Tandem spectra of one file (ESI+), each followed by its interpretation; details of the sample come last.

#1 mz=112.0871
54.0344:0.10 C3H4N+ loss of C2H6N2; 56.0500:0.04 C3H6N+ loss of C2H4N2; 58.0656:0.06 C3H8N+ loss of C2H2N2; 59.0609:0.03 C2H7N2+ loss of C3H3N; 68.0499:0.05 C4H6N+ loss of CH4N2; 69.0451:0.06 C3H5N2+ loss of C2H5N; 70.0655:0.38 C4H8N+ loss of CH2N2; 71.0608:0.13 C3H7N2+ loss of C2H3N; 83.0606:0.67 C4H7N2+ loss of CH3N; 85.0762:0.09 C4H9N2+ loss of HCN; 88.0044:0.04; 89.0021:0.07; 95.0605:0.20 C5H7N2+ loss of NH3; 96.0809:0.14; 98.0074:0.05; 110.0714:0.04; 112.0871:1.00 precursor
Result: Composition C5H10N3+; not identified further. Observed at 422 s.

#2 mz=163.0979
54.0344:0.31 C3H4N+; 68.0498:0.05 C4H6N+ loss of C4H5N3; 81.0450:0.40 C4H5N2+ loss of C4H6N2; 82.0528:0.40; 83.0606:0.11 C4H7N2+ loss of C4H4N2; 95.0605:0.11 C5H7N2+ loss of C3H4N2; 97.0762:0.17 C5H9N2+ loss of C3H2N2; 107.0606:0.09 C6H7N2+ loss of C2H4N2; 110.0714:0.04 C5H8N3+ loss of C3H3N; 121.0637:0.13 C6H7N3+•; 121.0762:0.07 C7H9N2+ loss of CH2N2; 122.0715:1.00 C6H8N3+ loss of C2H3N; 123.0668:0.11 C5H7N4+ loss of C3H4; 123.0793:0.50 C6H9N3+•; 124.0872:0.11 C6H10N3+ loss of C2HN; 136.0874:0.37 C7H10N3+ loss of HCN; 140.0823:0.17; 148.0873:0.11; 163.0980:0.83 precursor
Result: Composition C8H11N4+; not identified further. Observed at 424 s.

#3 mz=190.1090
67.0295:0.27 C3H3N2+; 68.0499:0.11 C4H6N+; 69.0451:0.09 C3H5N2+; 80.0498:0.13 C5H6N+; 81.0449:0.11 C4H5N2+; 105.0702:0.09; 107.0606:0.32 C6H7N2+ loss of C3H5N3; 108.0559:0.15 C5H6N3+ loss of C4H6N2; 108.0637:0.10; 108.9044:0.21; 109.0637:0.15 C5H7N3+•; 109.0763:0.10 C6H9N2+ loss of C3H3N3; 110.0717:0.19 C5H8N3+ loss of C4H4N2; 119.0495:0.40; 122.0717:0.17 C6H8N3+ loss of C3H4N2; 124.0873:0.24 C6H10N3+ loss of C3H2N2; 125.0715:0.10; 131.0858:0.09; 132.9876:0.27; 134.0714:0.14 C7H8N3+ loss of C2H4N2; 136.0876:0.09 C7H10N3+ loss of C2H2N2; 141.0535:0.11; 146.0969:0.14; 147.0674:0.10 C7H7N4+ loss of C2H5N; 148.0751:0.13 C7H8N4+•; 148.0874:0.41 C8H10N3+ loss of CH2N2; 149.0824:1.00 C7H9N4+ loss of C2H3N; 149.9310:0.20; 150.0909:0.17 C7H10N4+•; 150.1031:0.14 C8H12N3+ loss of CN2; 151.0983:0.18 C7H11N4+ loss of C2HN; 163.0977:0.11 C8H11N4+ loss of HCN; 172.0975:0.09; 173.0827:0.20 C9H9N4+ loss of NH3; 173.1334:0.12; 190.1094:0.54 precursor
Result: Composition C9H12N5+; not identified further. Observed at 422 s.

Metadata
Species: Homo sapiens
MS platform: Q Exactive
Preparation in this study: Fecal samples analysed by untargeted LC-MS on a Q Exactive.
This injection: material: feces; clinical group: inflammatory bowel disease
Title: IBD Stool Samples Metabolomics
